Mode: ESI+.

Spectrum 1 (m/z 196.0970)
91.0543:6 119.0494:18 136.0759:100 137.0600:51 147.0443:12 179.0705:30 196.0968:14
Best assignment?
C10H13NO3, seen as [M+H]+. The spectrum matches Tyrosine methyl ester, COC(=O)C(N)Cc1ccc(O)cc1 (MSI level 2). Belongs to Organic acids and derivatives / Carboxylic acids and derivatives. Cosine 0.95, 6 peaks. RT = 1.3 min.
Annotated peaks: 196.0968: C10H14NO3+ precursor; 179.0705: C10H11O3+ loss of NH3; 147.0443: C9H7O2+ loss of CH7NO; 137.0600: C8H9O2+ loss of C2H5NO; 136.0759: C8H10NO+ tyrosine immonium; 119.0494: C8H7O+ loss of C2H7NO2; 91.0543: C7H7+ benzyl/tropylium

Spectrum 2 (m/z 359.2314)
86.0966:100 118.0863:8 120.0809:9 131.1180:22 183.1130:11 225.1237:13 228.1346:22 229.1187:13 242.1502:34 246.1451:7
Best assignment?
C16H31N4O5+; most likely C16H30N4O5 as [M+H]+. No structure assigned. Class: Carboxylic acids and derivatives. (p = 1.00). RT = 2.1 min.
Annotated peaks: 246.1451: C10H20N3O4+; 242.1502: C11H20N3O3+; 229.1187: C10H17N2O4+; 228.1346: C10H18N3O3+; 225.1237: C11H17N2O3+; 183.1130: C9H15N2O2+; 131.1180: C6H15N2O+; 120.0809: C8H10N+; 118.0863: C5H12NO2+; 86.0966: C5H12N+
Chance of each structure for C16H30N4O5 [M+H]+: Ile-Gln-Val, CCC(C)C(N)C(=O)NC(CCC(N)=O)C(=O)NC(C(=O)O)C(C)C 0.19; Leu-Gln-Val, CC(C)CC(N)C(=O)NC(CCC(N)=O)C(=O)NC(C(=O)O)C(C)C 0.11; none of these 0.70

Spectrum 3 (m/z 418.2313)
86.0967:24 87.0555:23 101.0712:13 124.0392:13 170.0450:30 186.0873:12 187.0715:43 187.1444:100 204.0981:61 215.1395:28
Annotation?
C17H32N5O7+; most likely C17H31N5O7 as [M+H]+. No structure assigned. Class: Polypeptides. (p = 0.97). RT = 1.2 min.
Annotated peaks: 215.1395: C10H19N2O3+; 204.0981: C7H14N3O4+; 187.1444: C9H19N2O2+; 187.0715: C7H11N2O4+; 186.0873: C7H12N3O3+; 170.0450: C7H8NO4+; 124.0392: C6H6NO2+; 101.0712: C4H9N2O+; 87.0555: C3H7N2O+; 86.0967: C5H12N+
Chance of each structure for C17H31N5O7 [M+H]+: CC(C)CC(NC(=O)C(N)C(C)O)C(=O)NC(CC(N)=O)C(=O)NC(C)C(=O)O (in silico) 0.10; CCC(C)C(NC(=O)C(N)C(C)O)C(=O)NC(CC(N)=O)C(=O)NC(C)C(=O)O (in silico) 0.04; none of these 0.86

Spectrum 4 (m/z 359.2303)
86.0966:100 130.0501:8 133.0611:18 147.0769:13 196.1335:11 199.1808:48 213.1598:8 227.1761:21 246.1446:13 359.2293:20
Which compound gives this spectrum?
C16H31N4O5+; most likely C16H30N4O5 as [M+H]+. No structure assigned. Class: Polypeptides. (p = 0.96). RT = 1.4 min.
Annotated peaks: 359.2293: C16H31N4O5+ precursor; 246.1446: C10H20N3O4+; 227.1761: C12H23N2O2+; 213.1598: C11H21N2O2+; 199.1808: C11H23N2O+; 196.1335: C11H18NO2+; 147.0769: C5H11N2O3+; 133.0611: C4H9N2O3+; 130.0501: C5H8NO3+; 86.0966: C5H12N+

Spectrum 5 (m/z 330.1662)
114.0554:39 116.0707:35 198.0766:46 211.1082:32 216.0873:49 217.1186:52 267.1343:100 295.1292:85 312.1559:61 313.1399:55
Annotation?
Ion formula C14H24N3O6+; adduct and structure open. (p = 0.99). RT = 1.0 min.
Annotated peaks: 313.1399: C14H21N2O6+ loss of NH3; 312.1559: C14H22N3O5+ loss of H2O; 295.1292: C14H19N2O5+ loss of H2O + NH3; 267.1343: C13H19N2O4+ loss of CH5NO2; 217.1186: C9H17N2O4+; 216.0873: C9H14NO5+; 211.1082: C10H15N2O3+; 198.0766: C9H12NO4+; 116.0707: C5H10NO2+; 114.0554: C5H8NO2+

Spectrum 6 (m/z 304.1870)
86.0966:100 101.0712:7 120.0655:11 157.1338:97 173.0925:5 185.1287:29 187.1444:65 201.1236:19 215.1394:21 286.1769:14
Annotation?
C13H26N3O5+; most likely C13H25N3O5 as [M+H]+. No structure assigned. Class: Polypeptides. (p = 0.99). RT = 0.9 min.
Annotated peaks: 286.1769: C13H24N3O4+ loss of H2O; 215.1394: C10H19N2O3+ loss of C3H7NO2; 201.1236: C9H17N2O3+; 187.1444: C9H19N2O2+; 185.1287: C9H17N2O2+; 173.0925: C7H13N2O3+; 157.1338: C8H17N2O+; 120.0655: C4H10NO3+; 101.0712: C4H9N2O+; 86.0966: C5H12N+
Chance of each structure for C13H25N3O5 [M+H]+: Leu-Ala-Thr, CC(C)CC(N)C(=O)NC(C)C(=O)NC(C(=O)O)C(C)O 0.11; none of these 0.89

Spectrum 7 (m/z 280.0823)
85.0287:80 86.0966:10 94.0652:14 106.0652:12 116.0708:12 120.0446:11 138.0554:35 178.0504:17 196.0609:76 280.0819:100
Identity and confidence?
Ion formula C13H14NO6+; adduct and structure open. This ion alone may not settle the call. (p = 0.91). RT = 1.5 min.
Annotated peaks: 280.0819: C13H14NO6+ precursor; 196.0609: C9H10NO4+ loss of C4H4O2; 178.0504: C9H8NO3+; 138.0554: C7H8NO2+; 120.0446: C7H6NO+; 116.0708: C5H10NO2+; 106.0652: C7H8N+; 94.0652: C6H8N+; 85.0287: C4H5O2+

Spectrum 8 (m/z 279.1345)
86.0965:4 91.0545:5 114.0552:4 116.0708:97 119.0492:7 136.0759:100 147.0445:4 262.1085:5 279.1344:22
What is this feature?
tyrosyl-proline, C14H18N2O4, [M+H]+, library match (level 2). SMILES c1cc(CC(N)C(=O)N2CCCC2C(=O)O)ccc1O. (Organic acids and derivatives > Carboxylic acids and derivatives). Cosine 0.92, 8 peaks. RT = 1.3 min.
Annotated peaks: 279.1344: C14H19N2O4+ precursor; 262.1085: C14H16NO4+ loss of NH3; 147.0445: C9H7O2+; 136.0759: C8H10NO+ tyrosine immonium; 119.0492: C8H7O+; 116.0708: C5H10NO2+ (piece *N1CCCC1C(=O)O); 114.0552: C5H8NO2+ (piece *N1CCCC1C(=O)O); 91.0545: C7H7+ benzyl/tropylium

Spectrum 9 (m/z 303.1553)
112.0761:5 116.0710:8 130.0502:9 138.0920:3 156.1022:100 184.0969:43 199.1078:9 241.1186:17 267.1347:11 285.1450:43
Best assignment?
C13H23N2O6+; most likely C13H22N2O6 as [M+H]+. No structure assigned. Class: Carboxylic acids and derivatives. (p = 0.97). RT = 1.1 min.
Annotated peaks: 285.1450: C13H21N2O5+ loss of H2O; 267.1347: C13H19N2O4+ loss of 2 H2O; 241.1186: C11H17N2O4+ loss of C2H6O2; 199.1078: C9H15N2O3+; 184.0969: C9H14NO3+; 156.1022: C8H14NO2+; 130.0502: C5H8NO3+; 116.0710: C5H10NO2+; 112.0761: C6H10NO+
Chance of each structure for C13H22N2O6 [M+H]+: CC(O)CC(=O)N1CCCC1C(=O)NC(C(=O)O)C(C)O (in silico) 0.17; none of these 0.83

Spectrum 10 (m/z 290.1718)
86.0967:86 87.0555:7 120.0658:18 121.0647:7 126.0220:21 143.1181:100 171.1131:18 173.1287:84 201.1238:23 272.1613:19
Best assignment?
C12H24N3O5+; most likely C12H23N3O5 as [M+H]+. No structure assigned. Class: Carboxylic acids and derivatives. (p = 0.97). RT = 1.0 min.
Annotated peaks: 272.1613: C12H22N3O4+ loss of H2O; 201.1238: C9H17N2O3+ loss of C3H7NO2; 173.1287: C8H17N2O2+; 171.1131: C8H15N2O2+; 143.1181: C7H15N2O+; 121.0647: C8H9O+; 120.0658: C4H10NO3+; 87.0555: C3H7N2O+; 86.0967: C5H12N+
Chance of each structure for C12H23N3O5 [M+H]+: Leu-Ser-Ala, CC(C)CC(N)C(=O)NC(CO)C(=O)NC(C)C(=O)O 0.08; Ser-Leu-Ala, CC(C)CC(NC(=O)C(N)CO)C(=O)NC(C)C(=O)O 0.07; Gly-Leu-Thr, CC(C)CC(NC(=O)CN)C(=O)NC(C(=O)O)C(C)O 0.06; none of these 0.79

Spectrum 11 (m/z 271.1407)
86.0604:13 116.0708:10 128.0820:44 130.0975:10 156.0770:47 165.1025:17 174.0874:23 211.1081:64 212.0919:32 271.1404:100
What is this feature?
C11H19N4O4+; most likely C11H18N4O4 as [M+H]+. No structure assigned. Class: Carboxylic acids and derivatives. (p = 0.99). RT = 1.2 min.
Annotated peaks: 271.1404: C11H19N4O4+ precursor; 212.0919: C10H14NO4+ loss of CH5N3; 211.1081: C10H15N2O3+ loss of CH4N2O; 174.0874: C6H12N3O3+ loss of C5H7NO; 165.1025: C9H13N2O+; 156.0770: C6H10N3O2+; 130.0975: C5H12N3O+; 128.0820: C5H10N3O+; 116.0708: C5H10NO2+; 86.0604: C4H8NO+
Chance of each structure for C11H18N4O4 [M+H]+: N=C(N)NCCCC(=O)C(=O)N1CCCC1C(=O)O (in silico) 0.19; none of these 0.81

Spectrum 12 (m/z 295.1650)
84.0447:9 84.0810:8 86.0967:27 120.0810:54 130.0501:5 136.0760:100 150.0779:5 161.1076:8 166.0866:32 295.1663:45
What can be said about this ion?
Tentative: H-Tyr-Leu-OH (C15H22N2O4, [M+H]+), c1cc(O)ccc1CC(N)C(=O)NC(CC(C)C)C(=O)O, or a close isomer. (Carboxylic acids and derivatives). RT = 2.1 min.
Annotated peaks: 295.1663: C15H23N2O4+ precursor; 166.0866: C9H12NO2+; 136.0760: C8H10NO+; 120.0810: C8H10N+; 86.0967: C5H12N+; 84.0810: C5H10N+; 84.0447: C4H6NO+

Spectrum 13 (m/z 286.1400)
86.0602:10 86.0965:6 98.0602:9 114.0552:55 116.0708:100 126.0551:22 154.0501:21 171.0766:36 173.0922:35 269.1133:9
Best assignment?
C12H20N3O5+; most likely C12H19N3O5 as [M+H]+. No structure assigned. Class: Carboxylic acids and derivatives. (p = 0.99). RT = 1.0 min.
Annotated peaks: 269.1133: C12H17N2O5+ loss of NH3; 173.0922: C7H13N2O3+; 171.0766: C7H11N2O3+; 154.0501: C7H8NO3+; 126.0551: C6H8NO2+; 116.0708: C5H10NO2+; 114.0552: C5H8NO2+; 98.0602: C5H8NO+; 86.0965: C5H12N+; 86.0602: C4H8NO+

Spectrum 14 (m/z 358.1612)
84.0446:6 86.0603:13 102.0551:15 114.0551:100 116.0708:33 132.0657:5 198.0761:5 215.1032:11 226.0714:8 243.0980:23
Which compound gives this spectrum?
C15H24N3O7+; most likely C15H23N3O7 as [M+H]+. No structure assigned. Class: Carboxylic acids and derivatives. (p = 0.95). RT = 1.6 min.
Annotated peaks: 243.0980: C10H15N2O5+; 226.0714: C10H12NO5+; 215.1032: C9H15N2O4+; 198.0761: C9H12NO4+; 132.0657: C5H10NO3+; 116.0708: C5H10NO2+; 114.0551: C5H8NO2+; 102.0551: C4H8NO2+; 86.0603: C4H8NO+; 84.0446: C4H6NO+

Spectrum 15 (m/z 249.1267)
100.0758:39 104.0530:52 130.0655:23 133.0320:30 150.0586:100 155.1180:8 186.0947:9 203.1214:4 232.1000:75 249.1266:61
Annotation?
C10H21N2O3S+; most likely C10H20N2O3S as [M+H]+. No structure assigned. Class: Carboxylic acids and derivatives. (p = 0.99). RT = 0.9 min.
Annotated peaks: 249.1266: C10H21N2O3S+ precursor; 232.1000: C10H18NO3S+ loss of NH3; 203.1214: C9H19N2OS+ loss of CH2O2; 186.0947: C9H16NOS+ loss of CH5NO2; 155.1180: C8H15N2O+ loss of C2H6O2S; 150.0586: C5H12NO2S+ loss of C5H9NO; 133.0320: C5H9O2S+; 130.0655: C9H8N+; 104.0530: C4H10NS+; 100.0758: C5H10NO+
Chance of each structure for C10H20N2O3S [M+H]+: 2-(5-aminopentanoylamino)-4-methylsulfanylbutanoic acid, CSCCC(NC(=O)CCCCN)C(=O)O 0.43; none of these 0.57

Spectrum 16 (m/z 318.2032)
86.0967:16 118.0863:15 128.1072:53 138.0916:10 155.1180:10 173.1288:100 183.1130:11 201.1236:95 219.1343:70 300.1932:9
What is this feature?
C14H28N3O5+; most likely C14H27N3O5 as [M+H]+. No structure assigned. (p = 1.00). RT = 2.0 min.
Annotated peaks: 300.1932: C14H26N3O4+ loss of H2O; 219.1343: C9H19N2O4+ loss of C5H9NO; 201.1236: C9H17N2O3+; 183.1130: C9H15N2O2+; 173.1288: C8H17N2O2+; 155.1180: C8H15N2O+; 138.0916: C8H12NO+; 128.1072: C7H14NO+; 118.0863: C5H12NO2+; 86.0967: C5H12N+
Chance of each structure for C14H27N3O5 [M+H]+: Val-Thr-Val, CC(C)C(N)C(=O)NC(C(=O)NC(C(=O)O)C(C)C)C(C)O 0.24; none of these 0.76

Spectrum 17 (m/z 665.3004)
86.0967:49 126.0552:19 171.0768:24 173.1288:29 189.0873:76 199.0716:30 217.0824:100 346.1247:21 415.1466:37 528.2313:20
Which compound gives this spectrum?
C26H45N6O14+; most likely C26H44N6O14 as [M+H]+. No structure assigned. Class: Polypeptides. (p = 0.97). RT = 2.0 min.
Annotated peaks: 217.0824: C8H13N2O5+; 199.0716: C8H11N2O4+; 189.0873: C7H13N2O4+; 173.1288: C8H17N2O2+; 171.0768: C7H11N2O3+; 126.0552: C6H8NO2+; 86.0967: C5H12N+

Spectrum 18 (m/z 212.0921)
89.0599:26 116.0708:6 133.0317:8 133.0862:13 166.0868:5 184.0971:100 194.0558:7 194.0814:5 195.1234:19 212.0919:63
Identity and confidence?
Ion formula C10H14NO4+; adduct and structure open. (p = 0.98). RT = 1.0 min.
Annotated peaks: 212.0919: C10H14NO4+ precursor; 194.0814: C10H12NO3+ loss of H2O; 184.0971: C9H14NO3+ loss of CO; 166.0868: C9H12NO2+ loss of CH2O2; 116.0708: C5H10NO2+ loss of C5H4O2; 89.0599: C4H9O2+

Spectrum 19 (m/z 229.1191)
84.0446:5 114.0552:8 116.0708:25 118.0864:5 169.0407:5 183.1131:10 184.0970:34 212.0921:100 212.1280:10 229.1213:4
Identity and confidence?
Ion formula C10H17N2O4+; adduct and structure open. Class: Carboxylic acids and derivatives. (p = 1.00). RT = 1.0 min.
Annotated peaks: 229.1213: C10H17N2O4+ precursor; 212.0921: C10H14NO4+ loss of NH3; 184.0970: C9H14NO3+ loss of CH3NO; 183.1131: C9H15N2O2+ loss of CH2O2; 118.0864: C5H12NO2+; 116.0708: C5H10NO2+; 114.0552: C5H8NO2+; 84.0446: C4H6NO+

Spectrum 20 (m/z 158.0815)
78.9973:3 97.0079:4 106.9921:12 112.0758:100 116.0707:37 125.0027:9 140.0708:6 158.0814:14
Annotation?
C7H12NO3+; most likely C7H11NO3 as [M+H]+. No structure assigned. (p = 0.93). RT = 1.1 min.
Annotated peaks: 158.0814: C7H12NO3+ precursor; 140.0708: C7H10NO2+ loss of H2O; 116.0707: C5H10NO2+ loss of C2H2O; 112.0758: C6H10NO+ loss of CH2O2
Chance of each structure for C7H11NO3 [M+H]+: N-acetylproline, CC(=O)N1CCCC1C(=O)O 0.34; none of these 0.66

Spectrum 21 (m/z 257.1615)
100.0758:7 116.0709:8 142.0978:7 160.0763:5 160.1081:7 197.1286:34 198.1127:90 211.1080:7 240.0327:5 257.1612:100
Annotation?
C11H21N4O3+; most likely C11H20N4O3 as [M+H]+. No structure assigned. Class: Carboxylic acids and derivatives. (p = 0.97). RT = 1.0 min.
Annotated peaks: 257.1612: C11H21N4O3+ precursor; 211.1080: C10H15N2O3+ loss of CH6N2; 198.1127: C10H16NO3+ loss of CH5N3; 197.1286: C10H17N2O2+ loss of CH4N2O; 160.1081: C6H14N3O2+ loss of C5H7NO; 160.0763: C10H10NO+ loss of CH11N3O2; 142.0978: C6H12N3O+; 116.0709: C5H10NO2+; 100.0758: C5H10NO+
Chance of each structure for C11H20N4O3 [M+H]+: NC(N)=NCCCCC(=O)N1CCCC1C(=O)O (in silico) 0.15; none of these 0.85

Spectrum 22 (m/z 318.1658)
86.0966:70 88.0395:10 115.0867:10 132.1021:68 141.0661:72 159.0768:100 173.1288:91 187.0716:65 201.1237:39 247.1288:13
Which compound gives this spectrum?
C13H24N3O6+; most likely C13H23N3O6 as [M+H]+. No structure assigned. (p = 1.00). RT = 1.5 min.
Annotated peaks: 247.1288: C10H19N2O5+ loss of C3H5NO; 201.1237: C9H17N2O3+; 187.0716: C7H11N2O4+; 173.1288: C8H17N2O2+; 159.0768: C6H11N2O3+; 141.0661: C6H9N2O2+; 132.1021: C6H14NO2+; 115.0867: C5H11N2O+; 88.0395: C3H6NO2+; 86.0966: C5H12N+

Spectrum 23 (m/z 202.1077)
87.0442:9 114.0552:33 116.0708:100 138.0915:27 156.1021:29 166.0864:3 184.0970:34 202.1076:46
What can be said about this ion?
Level 3: related to the [M+H]+ ion of 3-hydroxypentanoyl proline, CCC(O)CC(=O)N1CCCC1C(=O)O, with -CH2 (-14.0157 Da). Ion C9H16NO4+, neutral C9H15NO4. Probably one CH2 fewer (demethylated form or lower homolog); the site is not known. The formula is firmer than the structure. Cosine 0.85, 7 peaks. RT = 1.3 min.
Annotated peaks: 202.1076: C9H16NO4+ precursor; 184.0970: C9H14NO3+ loss of H2O; 166.0864: C9H12NO2+ loss of 2 H2O; 156.1021: C8H14NO2+ loss of CH2O2; 138.0915: C8H12NO+ loss of CH2O2 + H2O; 116.0708: C5H10NO2+ loss of C4H6O2; 114.0552: C5H8NO2+ loss of C4H8O2; 87.0442: C4H7O2+

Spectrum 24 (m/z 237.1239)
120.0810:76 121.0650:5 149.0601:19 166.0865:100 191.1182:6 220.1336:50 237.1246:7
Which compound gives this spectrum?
C12H17N2O3+; most likely C12H16N2O3 as [M+H]+. No structure assigned. Class: Carboxylic acids and derivatives. (p = 0.97). RT = 1.7 min.
Annotated peaks: 237.1246: C12H17N2O3+ precursor; 191.1182: C11H15N2O+ loss of CH2O2; 166.0865: C9H12NO2+ loss of C3H5NO; 149.0601: C9H9O2+ loss of C3H8N2O; 121.0650: C8H9O+; 120.0810: C8H10N+
Chance of each structure for C12H16N2O3 [M+H]+: Ala-phe, CC(N)C(=O)NC(Cc1ccccc1)C(=O)O 0.16; beta-Ala-Phe, NCCC(=O)NC(Cc1ccccc1)C(=O)O 0.10; 2-[[2-(methylamino)acetyl]amino]-3-phenylpropanoic acid, CNCC(=O)NC(Cc1ccccc1)C(=O)O (in silico) 0.03; none of these 0.71

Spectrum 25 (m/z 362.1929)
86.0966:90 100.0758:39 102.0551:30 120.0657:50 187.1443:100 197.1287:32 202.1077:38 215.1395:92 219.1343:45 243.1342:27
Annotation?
C15H28N3O7+; most likely C15H27N3O7 as [M+H]+. No structure assigned. Class: Polypeptides. (p = 0.94). RT = 0.9 min.
Annotated peaks: 243.1342: C11H19N2O4+; 219.1343: C9H19N2O4+; 215.1395: C10H19N2O3+; 202.1077: C9H16NO4+; 197.1287: C10H17N2O2+; 187.1443: C9H19N2O2+; 120.0657: C4H10NO3+; 102.0551: C4H8NO2+; 100.0758: C5H10NO+; 86.0966: C5H12N+
Chance of each structure for C15H27N3O7 [M+H]+: Leu-Thr-Glu, CC(C)CC(N)C(=O)NC(C(=O)NC(CCC(=O)O)C(=O)O)C(C)O 0.12; Ile-Thr-Glu, CCC(C)C(N)C(=O)NC(C(=O)NC(CCC(=O)O)C(=O)O)C(C)O 0.09; none of these 0.79

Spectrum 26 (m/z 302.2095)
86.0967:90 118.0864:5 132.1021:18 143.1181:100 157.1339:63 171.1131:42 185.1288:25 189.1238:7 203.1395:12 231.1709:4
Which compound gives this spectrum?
C14H28N3O4+; most likely C14H27N3O4 as [M+H]+. No structure assigned. (p = 1.00). RT = 2.1 min.
Annotated peaks: 203.1395: C9H19N2O3+ loss of C5H9NO; 189.1238: C8H17N2O3+; 185.1288: C9H17N2O2+; 171.1131: C8H15N2O2+; 157.1339: C8H17N2O+; 143.1181: C7H15N2O+; 132.1021: C6H14NO2+; 118.0864: C5H12NO2+; 86.0967: C5H12N+
Chance of each structure for C14H27N3O4 [M+H]+: Ala-Val-Leu, CC(C)CC(NC(=O)C(NC(=O)C(C)N)C(C)C)C(=O)O 0.09; Ala-Val-Ile, CCC(C)C(NC(=O)C(NC(=O)C(C)N)C(C)C)C(=O)O 0.06; none of these 0.85

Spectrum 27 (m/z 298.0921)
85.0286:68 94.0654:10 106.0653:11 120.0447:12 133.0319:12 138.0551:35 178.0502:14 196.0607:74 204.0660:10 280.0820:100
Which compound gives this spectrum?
C13H16NO7+; most likely C13H15NO7 as [M+H]+. No structure assigned. (p = 0.78). RT = 1.6 min.
Annotated peaks: 280.0820: C13H14NO6+ loss of H2O; 204.0660: C11H10NO3+ loss of C2H6O4; 196.0607: C9H10NO4+; 178.0502: C9H8NO3+; 138.0551: C7H8NO2+; 120.0447: C7H6NO+; 106.0653: C7H8N+; 94.0654: C6H8N+; 85.0286: C4H5O2+

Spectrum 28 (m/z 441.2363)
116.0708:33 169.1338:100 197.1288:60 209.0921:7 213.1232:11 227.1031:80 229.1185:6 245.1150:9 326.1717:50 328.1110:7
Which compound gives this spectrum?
C20H33N4O7+; most likely C20H32N4O7 as [M+H]+. No structure assigned. Class: Polypeptides. (p = 0.99). RT = 1.9 min.
Annotated peaks: 326.1717: C15H24N3O5+; 229.1185: C10H17N2O4+; 227.1031: C10H15N2O4+; 213.1232: C10H17N2O3+; 209.0921: C10H13N2O3+; 197.1288: C10H17N2O2+; 169.1338: C9H17N2O+; 116.0708: C5H10NO2+
Chance of each structure for C20H32N4O7 [M+H]+: CC(C)C(NC(=O)C1CCCN1)C(=O)NC(CCC(=O)O)C(=O)N1CCCC1C(=O)O (in silico) 0.22; none of these 0.78

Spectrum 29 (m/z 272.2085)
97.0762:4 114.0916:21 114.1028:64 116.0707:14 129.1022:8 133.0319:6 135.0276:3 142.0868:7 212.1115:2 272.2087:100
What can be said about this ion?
C12H26N5O2+; most likely C12H25N5O2 as [M+H]+. No structure assigned. Class: Carboxylic acids and derivatives. (p = 0.94). RT = 1.2 min.
Annotated peaks: 272.2087: C12H26N5O2+ precursor; 142.0868: C7H12NO2+; 129.1022: C6H13N2O+; 116.0707: C5H10NO2+; 114.1028: C5H12N3+; 114.0916: C6H12NO+; 97.0762: C5H9N2+
Chance of each structure for C12H25N5O2 [M+H]+: CC(=O)NC(C(=O)NCCCCNC(=N)N)C(C)C (in silico) 0.20; CCC(C)C(NC=O)C(=O)NCCCCNC(=N)N (in silico) 0.03; none of these 0.77

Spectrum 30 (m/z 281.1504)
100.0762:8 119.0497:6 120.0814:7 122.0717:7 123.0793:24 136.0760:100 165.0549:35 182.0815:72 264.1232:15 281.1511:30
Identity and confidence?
C14H21N2O4+; most likely C14H20N2O4 as [M+H]+. No structure assigned. Class: Carboxylic acids and derivatives. (p = 0.98). RT = 1.2 min.
Annotated peaks: 281.1511: C14H21N2O4+ precursor; 264.1232: C14H18NO4+ loss of NH3; 182.0815: C9H12NO3+ loss of C5H9NO; 165.0549: C9H9O3+; 136.0760: C8H10NO+; 120.0814: C8H10N+; 119.0497: C8H7O+; 100.0762: C5H10NO+
Chance of each structure for C14H20N2O4 [M+H]+: 2-(5-aminopentanoylamino)-3-(4-hydroxyphenyl)propanoic acid, NCCCCC(=O)NC(Cc1ccc(O)cc1)C(=O)O 0.07; Val-Tyr, CC(C)C(N)C(=O)NC(Cc1ccc(O)cc1)C(=O)O 0.06; none of these 0.87

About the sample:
Species: Mus musculus
MS platform: Q Exactive
Study design: Fecal metabolomics of mice in four groups combining bile salt hydrolase status (BSH+ or BSH-) with air or intermittent hypoxia exposure. The study asks how hypoxia and bile salt hydrolase activity change the fecal bile acid and metabolite profile.
Material: feces
Study: IHCair BSH mouse fecal QE
Tags: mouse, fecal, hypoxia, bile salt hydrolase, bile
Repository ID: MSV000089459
